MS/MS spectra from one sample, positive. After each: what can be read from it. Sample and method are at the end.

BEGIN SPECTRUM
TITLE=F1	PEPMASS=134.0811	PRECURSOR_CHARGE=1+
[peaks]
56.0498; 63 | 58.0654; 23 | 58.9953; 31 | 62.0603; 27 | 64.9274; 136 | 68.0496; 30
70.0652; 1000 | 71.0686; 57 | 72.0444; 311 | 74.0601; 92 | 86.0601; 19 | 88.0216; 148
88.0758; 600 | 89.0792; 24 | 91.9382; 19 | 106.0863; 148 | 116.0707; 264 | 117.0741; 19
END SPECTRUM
N,N-Bis(2-hydroxyethyl)formamide, O=CN(CCO)CCO or a close isomer (C5H11NO3, [M+H]+). Likely class: Carboxylic acids and derivatives. It comes off at 7.0 min.
Possible structures for C5H11NO3 [M+H]+ (probability): N,N-Bis(2-hydroxyethyl)formamide, O=CN(CCO)CCO, p=0.28 | not listed, p=0.72
Assigned peaks: 116.0707: C5H10NO2+ (loss of H2O) | 106.0863: C4H12NO2+ (loss of CO) | 88.0758: C4H10NO+ (loss of CH2O2) | 74.0601: C3H8NO+ (loss of C2H4O2) | 72.0444: C3H6NO+ (loss of C2H6O2) | 70.0652: C4H8N+ (loss of CH2O2 + H2O) | 56.0498: C3H6N+ (loss of C2H6O3)

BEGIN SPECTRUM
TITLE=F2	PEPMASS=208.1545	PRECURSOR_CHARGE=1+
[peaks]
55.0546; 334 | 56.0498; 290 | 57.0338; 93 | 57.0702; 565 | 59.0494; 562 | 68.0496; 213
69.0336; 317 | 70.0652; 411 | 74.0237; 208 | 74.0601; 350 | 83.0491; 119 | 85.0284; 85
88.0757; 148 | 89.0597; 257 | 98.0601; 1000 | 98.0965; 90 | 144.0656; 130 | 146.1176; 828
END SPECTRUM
Ion formula C9H22NO4+; adduct and structure open. It comes off at 7.0 min.
Assigned peaks: 146.1176: C7H16NO2+ (loss of C2H6O2) | 98.0965: C6H12N+ | 98.0601: C5H8NO+ | 89.0597: C4H9O2+ | 88.0757: C4H10NO+ | 85.0284: C4H5O2+ | 83.0491: C5H7O+ | 74.0601: C3H8NO+ | 74.0237: C2H4NO2+ | 70.0652: C4H8N+ | 69.0336: C4H5O+ | 68.0496: C4H6N+ | 59.0494: C3H7O+ | 57.0702: C4H9+ | 57.0338: C3H5O+ | 56.0498: C3H6N+ | 55.0546: C4H7+

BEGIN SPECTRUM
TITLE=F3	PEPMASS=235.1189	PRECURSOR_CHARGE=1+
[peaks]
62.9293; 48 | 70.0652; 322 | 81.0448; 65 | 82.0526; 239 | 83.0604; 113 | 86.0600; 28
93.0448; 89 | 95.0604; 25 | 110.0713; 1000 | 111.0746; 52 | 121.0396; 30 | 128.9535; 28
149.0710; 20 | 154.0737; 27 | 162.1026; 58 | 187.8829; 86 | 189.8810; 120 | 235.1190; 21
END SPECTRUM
Putatively Cyclo(his-pro) (C11H14N4O2, [M+H]+): O=C1NC(Cc2cnc[nH]2)C(=O)N2CCCC12. Belongs to Organic acids and derivatives > Carboxylic acids and derivatives. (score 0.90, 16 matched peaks). It comes off at 7.0 min.
Assigned peaks: 235.1190: C11H15N4O2+ (precursor) | 162.1026: C9H12N3+ (loss of C2H3NO2) | 149.0710: C8H9N2O+ (loss of C3H6N2O) | 121.0396: C6H5N2O+ | 110.0713: C5H8N3+ histidine immonium | 95.0604: C5H7N2+ | 93.0448: C5H5N2+ | 83.0604: C4H7N2+ from *Cc1cnc[nH]1 | 81.0448: C4H5N2+ from *Cc1cnc[nH]1 | 70.0652: C4H8N+ pyrrolinium (proline/pyrrolidine immonium)

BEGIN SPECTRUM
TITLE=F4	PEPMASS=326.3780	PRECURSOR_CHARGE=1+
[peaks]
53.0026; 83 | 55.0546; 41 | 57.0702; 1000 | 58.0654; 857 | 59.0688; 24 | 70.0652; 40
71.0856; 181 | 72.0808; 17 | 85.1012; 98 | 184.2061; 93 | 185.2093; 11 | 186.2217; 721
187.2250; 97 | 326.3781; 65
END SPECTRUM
Ion formula C22H48N+; adduct and structure open. Likely class: Organonitrogen compounds. It comes off at 6.9 min.
Assigned peaks: 326.3781: C22H48N+ (precursor) | 186.2217: C12H28N+ | 184.2061: C12H26N+ | 85.1012: C6H13+ | 71.0856: C5H11+ | 58.0654: C3H8N+ | 57.0702: C4H9+ | 55.0546: C4H7+

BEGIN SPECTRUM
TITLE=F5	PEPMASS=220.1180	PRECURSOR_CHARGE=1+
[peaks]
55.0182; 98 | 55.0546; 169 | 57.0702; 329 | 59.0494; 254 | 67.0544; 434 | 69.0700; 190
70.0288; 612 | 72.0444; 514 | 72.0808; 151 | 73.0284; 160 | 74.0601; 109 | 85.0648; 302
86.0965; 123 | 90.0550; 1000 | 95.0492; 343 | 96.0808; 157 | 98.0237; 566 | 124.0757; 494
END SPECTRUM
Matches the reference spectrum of pantothenic acid. Formula C9H17NO5, ion [M+H]+, structure C(O)C(C)(C)C(O)C(=O)NCCC(=O)O. Class: Organic oxygen compounds > Organooxygen compounds. It comes off at 7.0 min.
Assigned peaks: 124.0757: C7H10NO+ (loss of C2H8O4) | 98.0237: C4H4NO2+ | 96.0808: C6H10N+ | 95.0492: C6H7O+ | 90.0550: C3H8NO2+ | 86.0965: C5H12N+ | 85.0648: C5H9O+ | 73.0284: C3H5O2+ | 72.0444: C3H6NO+ | 70.0288: C3H4NO+ | 69.0700: C5H9+ | 67.0544: C5H7+ | 59.0494: C3H7O+ | 57.0702: C4H9+ | 55.0546: C4H7+ | 55.0182: C3H3O+

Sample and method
Source: Escherichia coli
Acquired on: Exactive (Thermo Scientific)
Project: MetaboLights MTBLS464 - GNPS Untargeted Metabolomics To Ascertain Antibiotic Modes of Action
MassIVE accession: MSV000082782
